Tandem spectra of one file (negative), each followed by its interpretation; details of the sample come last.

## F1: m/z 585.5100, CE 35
227.2014	100	C14H27O2-
228.2047	4
253.2171	3
254.2205	3
255.2328	61	C16H31O2-
256.2360	3
Formula only (level 4): ion C35H69O6-; adduct uncertain. RT 66 s.

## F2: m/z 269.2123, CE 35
59.0135	100	C2H3O2-
72.9928	18	C2HO3-
195.1387	3
269.2119	29	C16H29O3- (precursor)
Composition C16H29O3-; not identified further. RT 67 s.

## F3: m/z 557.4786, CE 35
227.2014	100	C14H27O2-
228.2046	4
Best ion formula, uncertain: C33H65O6-. This ion alone may not settle the call. RT 67 s.

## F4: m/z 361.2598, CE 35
59.0135	100	C2H3O2-
61.9879	5
217.0713	3
301.1657	11
Composition C19H37O6-; not identified further. RT 70 s.

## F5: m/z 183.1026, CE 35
69.0341	4
83.0497	4
85.0653	10	C5H9O- (loss of C5H6O2)
97.0653	12	C6H9O- (loss of C4H6O2)
123.0808	7	C8H11O- (loss of C2H4O2)
134.1643	3
139.0588	5
139.1124	100	C9H15O- (loss of CO2)
152.1408	3
Ion C10H15O3-, likely [M-H]- of C10H16O3; structure open. RT 71 s.

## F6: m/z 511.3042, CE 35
78.9587	5	O3P-
152.9954	28	C3H6O5P-
154.9996	2
227.0321	5	C6H12O7P-
281.2483	14	C18H33O2-
282.2517	17
283.2647	100
284.2676	7
511.3017	73	C24H48O9P- (precursor)
Level 3: LPG 18:0 | C24H49O9P | [M-H]-. The spectrum gives chain length, not branching or attachment site. RT 72 s.

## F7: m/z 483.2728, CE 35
78.9587	4
152.9955	21	C3H6O5P-
227.0324	4
255.2328	100	C16H31O2-
256.2360	6
483.2723	52	C22H44O9P- (precursor)
Level 3: LPG 16:0 | C22H45O9P | [M-H]-. RT 73 s.

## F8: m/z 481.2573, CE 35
78.9587	4
152.9954	18	C3H6O5P-
227.0322	3
253.2170	100	C16H29O2-
254.2203	6
481.2567	47	C22H42O9P- (precursor)
Lipid: LPG 16:1 (C22H43O9P, [M-H]-). The chain is known only by its carbons and double bonds. RT 73 s.

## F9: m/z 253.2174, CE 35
51.0267	1
59.0133	1
72.0583	2
85.0487	1
209.1544	39	C13H21O2- (loss of C3H8)
210.1574	2
253.2169	100	C16H29O2- (precursor)
Composition C16H29O2-; not identified further. Possibly formed in the source. RT 75 s.

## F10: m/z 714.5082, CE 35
78.9587	2
140.0114	3
196.0376	2
253.2170	100	C16H29O2-
254.2204	3
281.2483	39	C18H33O2-
478.2933	3
714.5069	18	C39H73NO8P- (precursor)
PE 16:1_18:1, C39H74NO8P, [M-H]-; phosphatidylethanolamine by its class-specific fragments. RT 76 s.

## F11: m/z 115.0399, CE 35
57.9752	17
71.0135	32	C3H3O2- (loss of C2H4O)
71.0498	25	C4H7O- (loss of CO2)
92.0405	6
97.9307	9
97.9591	6
115.0397	100	C5H7O3- (precursor)
Ion C5H7O3-, likely [M-H]- of C5H8O3; structure open. RT 77 s.
Candidates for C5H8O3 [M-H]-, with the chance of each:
- 3-hydroxycyclobutane-1-carboxylic acid, O=C(O)C1CC(O)C1 0.08
- 3-hydroxy-2-methylidenebutanoic acid, C=C(C(=O)O)C(C)O 0.07
- 2,3-dimethyloxirane-2-carboxylic acid, CC1OC1(C)C(=O)O 0.05
- 4-methyloxetane-2-carboxylic acid, CC1CC(C(=O)O)O1 0.04
- other 0.76

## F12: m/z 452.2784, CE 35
78.9587	6	O3P-
140.0114	3
196.0377	8	C5H11NO5P-
255.2328	100	C16H31O2-
256.2360	7
452.2776	20	C21H43NO7P- (precursor)
Fragments are those of a lysophosphatidylethanolamine. Mass fits LPE 16:0, C21H44NO7P, as [M-H]-. RT 78 s.

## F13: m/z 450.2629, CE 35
59.0135	4	C2H3O2-
78.9587	5	O3P-
140.0114	3
196.0376	7	C5H11NO5P-
253.2170	100	C16H29O2-
254.2203	7
450.2620	17	C21H41NO7P- (precursor)
Level 3: LPE 16:1 | C21H42NO7P | [M-H]-. RT 78 s.

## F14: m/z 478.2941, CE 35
78.9587	5	O3P-
140.0114	3
196.0376	8	C5H11NO5P-
281.2483	100	C18H33O2-
282.2516	7
478.2932	24	C23H45NO7P- (precursor)
Fragments are those of a lysophosphatidylethanolamine. Mass fits LPE 18:1, C23H46NO7P, as [M-H]-. RT 78 s.

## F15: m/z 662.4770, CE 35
78.9587	2
140.0114	3
196.0376	2
227.2013	100	C14H27O2-
228.2046	4
255.2326	36	C16H31O2-
452.2776	3
662.4755	20	C35H69NO8P- (precursor)
phosphatidylethanolamine; PE 14:0_16:0; C35H70NO8P; [M-H]-. RT 78 s.

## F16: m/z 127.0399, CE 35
56.9799	3
57.0225	2
59.0135	29	C2H3O2- (loss of C4H4O)
61.0601	3
75.8720	3
83.0499	100	C5H7O- (loss of CO2)
127.0393	3	C6H7O3- (precursor)
Composition C6H7O3-; not identified further. RT 80 s.

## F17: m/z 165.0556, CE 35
72.0831	11
72.9927	66	C2HO3- (loss of C7H8)
96.9359	12
101.0390	22	C8H5- (loss of CH2O2 + H2O)
111.1230	12
119.0499	56	C8H7O- (loss of CH2O2)
147.0447	100	C9H7O2- (loss of H2O)
147.8390	11
149.0090	27
165.0549	27	C9H9O3- (precursor)
Composition C9H9O3-; not identified further. RT 80 s.

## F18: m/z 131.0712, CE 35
59.0133	19	C2H3O2- (loss of C4H8O)
67.8842	7
69.0341	22	C4H5O- (loss of C2H6O2)
85.0655	100	C5H9O- (loss of CH2O2)
103.9518	7
131.0710	59	C6H11O3- (precursor)
Composition C6H11O3-; not identified further. RT 80 s.

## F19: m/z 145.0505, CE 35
59.0135	100	C2H3O2- (loss of C4H6O2)
71.0499	89	C4H7O- (loss of C2H2O3)
87.0083	19	C3H3O3- (loss of C3H6O)
99.0808	11
100.9332	70
115.0397	46	C5H7O3- (loss of CH2O)
Composition C6H9O4-; not identified further. RT 81 s.

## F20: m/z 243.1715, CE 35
57.9377	2
59.0135	100	C2H3O2-
73.9668	2
94.9246	4
130.0868	9	C6H12NO2-
161.0557	2
199.1809	6	C11H23N2O- (loss of CO2)
243.1714	14	C12H23N2O3- (precursor)
Ion C12H23N2O3-, likely [M-H]- of C12H24N2O3; structure open. RT 84 s.

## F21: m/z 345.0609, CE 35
92.0248	3
134.0228	4
135.0308	74	C5H3N4O-
149.0464	53	C6H5N4O-
177.0414	100	C7H5N4O2-
203.0567	4
231.0520	11	C10H7N4O3-
249.0624	8	C10H9N4O4- (loss of C2H5ClO2)
267.0730	14	C10H11N4O5- (loss of C2H3ClO)
309.0836	51	C12H13N4O6- (loss of HCl)
Ion C12H14ClN4O6-, likely [M+Cl]- of C12H14N4O6; structure open. RT 96 s.
Candidates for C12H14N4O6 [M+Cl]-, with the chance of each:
- CC(=O)OCC1OC(n2cnc3c(=O)[nH]cnc32)C(O)C1O 0.10
- other 0.90

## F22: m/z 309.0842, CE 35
59.0134	5	C2H3O2-
92.0250	9	C4H2N3-
134.0230	6
135.0308	100	C5H3N4O-
149.0464	53	C6H5N4O-
177.0413	89	C7H5N4O2-
203.0568	4
231.0520	5	C10H7N4O3- (loss of C2H6O3)
267.0734	10	C10H11N4O5- (loss of C2H2O)
309.0847	7	C12H13N4O6- (precursor)
Ion C12H13N4O6-, likely [M-H]- of C12H14N4O6; structure open. RT 101 s.
Candidates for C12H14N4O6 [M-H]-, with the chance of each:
- CC(=O)OCC1OC(n2cnc3c(=O)[nH]cnc32)C(O)C1O 0.22
- other 0.78

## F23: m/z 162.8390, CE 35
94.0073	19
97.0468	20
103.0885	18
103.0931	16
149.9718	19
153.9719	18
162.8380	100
No confident match or formula. RT 118 s.

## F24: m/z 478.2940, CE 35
78.9587	6	O3P-
140.0110	3
196.0374	8	C5H11NO5P-
281.2481	100	C18H33O2-
282.2514	7
478.2932	25	C23H45NO7P- (precursor)
Lipid: LPE 18:1 (C23H46NO7P, [M-H]-). The chain is known only by its carbons and double bonds. RT 121 s.

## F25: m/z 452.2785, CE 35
78.9587	5	O3P-
140.0110	3
196.0378	9	C5H11NO5P-
255.2327	100	C16H31O2-
256.2360	8
452.2777	20	C21H43NO7P- (precursor)
lysophosphatidylethanolamine; LPE 16:0; C21H44NO7P; [M-H]-. RT 126 s.

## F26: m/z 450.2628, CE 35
78.9586	5	O3P-
140.0113	3
196.0376	7	C5H11NO5P-
214.0478	2
253.2168	100	C16H29O2-
254.2202	6
450.2622	17	C21H41NO7P- (precursor)
Lipid: LPE 16:1 (C21H42NO7P, [M-H]-). RT 128 s.

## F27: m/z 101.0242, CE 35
57.0343	100	C3H5O- (loss of CO2)
59.0135	84	C2H3O2- (loss of C2H2O)
60.0169	11
79.0429	7
101.0241	85	C4H5O3- (precursor)
Ion C4H5O3-, likely [M-H]- of C4H6O3; structure open. RT 135 s.
Candidates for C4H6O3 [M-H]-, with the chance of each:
- 2-hydroxy-2-butenoic acid, CC=C(O)C(=O)O 0.04
- T-HCA, O=C(O)C=CCO 0.04
- 3-hydroxybut-2-enoic acid, CC(O)=CC(=O)O 0.03
- other 0.89

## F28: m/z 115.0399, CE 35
57.9930	8
61.9387	6
70.9929	6
71.0135	100	C3H3O2- (loss of C2H4O)
71.0497	18	C4H7O- (loss of CO2)
97.9309	7
115.0393	8	C5H7O3- (precursor)
Ion C5H7O3-, likely [M-H]- of C5H8O3; structure open. RT 136 s.
Candidates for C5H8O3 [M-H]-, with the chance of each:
- Hydroxyethyl acrylate, C=CC(=O)OCCO 0.27
- 3-hydroxycyclobutane-1-carboxylic acid, O=C(O)C1CC(O)C1 0.10
- 3-ethenoxypropanoic acid, C=COCCC(=O)O 0.08
- allyl lactate, C=COC(=O)C(C)O 0.06
- 4-methyloxetane-2-carboxylic acid, CC1CC(C(=O)O)O1 0.05
- other 0.44

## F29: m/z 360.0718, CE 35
126.0305	3
133.0151	21
134.0355	4	C6H4N3O-
150.0417	100	C5H4N5O-
164.0573	12	C6H6N5O-
192.0522	23	C7H6N5O2-
204.0522	5	C8H6N5O2-
264.0733	3
282.0839	15	C10H12N5O5- (loss of C2H3ClO)
324.0944	57	C12H14N5O6- (loss of HCl)
Ion C12H15ClN5O6-, likely [M+Cl]- of C12H15N5O6; structure open. Class: Purine nucleosides. RT 138 s.
Candidates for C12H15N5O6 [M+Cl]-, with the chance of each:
- CC(=O)OCC1OC(n2cnc3c(=O)[nH]c(N)nc32)C(O)C1O 0.18
- CC(=O)Nc1nc2c(ncn2C2OC(CO)C(O)C2O)c(=O)[nH]1 0.06
- other 0.76

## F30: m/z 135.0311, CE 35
59.0134	2
65.0142	26	C3HN2- (loss of C2H2N2O)
66.0094	8
92.0250	100	C4H2N3- (loss of HNCO)
99.9254	35
135.0308	52	C5H3N4O- (precursor)
Composition C5H3N4O-; not identified further. RT 139 s.

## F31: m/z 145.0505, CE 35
57.0342	100	C3H5O- (loss of C3H4O3)
59.0135	34	C2H3O2- (loss of C4H6O2)
71.0135	24	C3H3O2- (loss of C3H6O2)
71.0499	44	C4H7O- (loss of C2H2O3)
73.0291	24	C3H5O2- (loss of C3H4O2)
83.0499	59	C5H7O- (loss of CH2O3)
99.0448	24	C5H7O2- (loss of CH2O2)
101.0604	45	C5H9O2- (loss of CO2)
127.0396	45	C6H7O3- (loss of H2O)
145.0502	57	C6H9O4- (precursor)
Composition C6H9O4-; not identified further. RT 142 s.

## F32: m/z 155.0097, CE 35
59.0135	5	C2H3O2- (loss of C3N2O2)
67.0298	2
111.0196	100	C4H3N2O2- (loss of CO2)
Ion C5H3N2O4-, likely [M-H]- of C5H4N2O4; structure open. RT 150 s.
Candidates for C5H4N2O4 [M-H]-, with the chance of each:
- Orotic acid, O=C(O)c1cc(O)nc(O)n1 0.33
- other 0.67

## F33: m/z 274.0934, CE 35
58.0295	3
71.0135	8	C3H3O2-
89.0240	100	C3H5O3-
100.0400	13	C4H6NO2-
112.0400	5	C5H6NO2-
142.0505	3
154.0506	2
202.0716	5	C8H12NO5- (loss of C3H4O2)
232.0821	7	C9H14NO6- (loss of C2H2O)
274.0928	58	C11H16NO7- (precursor)
Composition C11H16NO7-; not identified further. Possibly formed in the source. RT 161 s.

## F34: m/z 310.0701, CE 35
58.0295	2
71.0134	3
89.0240	56	C3H5O3-
100.0400	4	C4H6NO2-
112.0400	2
142.0504	2
202.0718	3
232.0822	4
274.0928	100	C11H16NO7- (loss of HCl)
275.0961	3
Ion C11H17ClNO7-, likely [M+Cl]- of C11H17NO7; structure open. RT 162 s.
Candidates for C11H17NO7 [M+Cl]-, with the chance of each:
- CC(O)=NC1C2OCC(O2)C(O)C1OC(C)C(=O)O 0.48
- CC(=O)NC1C2COC(O2)C(O)C1OC(C)C(=O)O 0.03
- other 0.49

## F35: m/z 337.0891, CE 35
61.9880	100
89.0240	7	C3H5O3-
110.8987	4
274.0928	15
Best ion formula, uncertain: C11H17N2O10-. RT 162 s.

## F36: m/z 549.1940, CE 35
89.0240	24	C3H5O3-
232.0819	3
274.0928	100	C11H16NO7-
275.0962	6
Composition C22H33N2O14-; not identified further. RT 164 s.

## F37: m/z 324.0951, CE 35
107.0359	5	C4H3N4-
108.0199	8	C4H2N3O-
133.0152	35
134.0355	6	C6H4N3O-
150.0417	100	C5H4N5O-
164.0574	14	C6H6N5O-
192.0523	23	C7H6N5O2-
204.0522	6	C8H6N5O2-
282.0840	11	C10H12N5O5- (loss of C2H2O)
324.0948	7	C12H14N5O6- (precursor)
Composition C12H14N5O6-; not identified further. RT 165 s.

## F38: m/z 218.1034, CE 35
59.0135	4	C2H3O2- acetate or sugar cross-ring ion
71.0135	11	C3H3O2-
71.0499	36	C4H7O- from *C(C)(C)CO
88.0401	100	C3H6NO2-
99.0448	9	C5H7O2-
116.0713	3	C5H10NO2-
146.0818	53	C6H12NO3- from *NC(=O)C(O)C(C)(C)CO
218.1030	10	C9H16NO5- (precursor)
Neutral formula C9H17NO5 ([M-H]-); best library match pantothenic acid, SMILES CC(C)(CO)C(O)C(=O)NCCC(=O)O. RT 167 s.

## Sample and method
Organism or sample type: Vibrio cholerae
Instrument: Thermo Fusion Orbitrap
Study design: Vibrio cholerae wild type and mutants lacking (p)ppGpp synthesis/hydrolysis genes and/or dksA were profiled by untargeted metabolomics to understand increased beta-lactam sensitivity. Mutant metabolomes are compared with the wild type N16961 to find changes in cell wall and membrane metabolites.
Sample metadata: method: hilic neg; material: bacterial cells; strain: N16961 background; genotype: wild type
Project: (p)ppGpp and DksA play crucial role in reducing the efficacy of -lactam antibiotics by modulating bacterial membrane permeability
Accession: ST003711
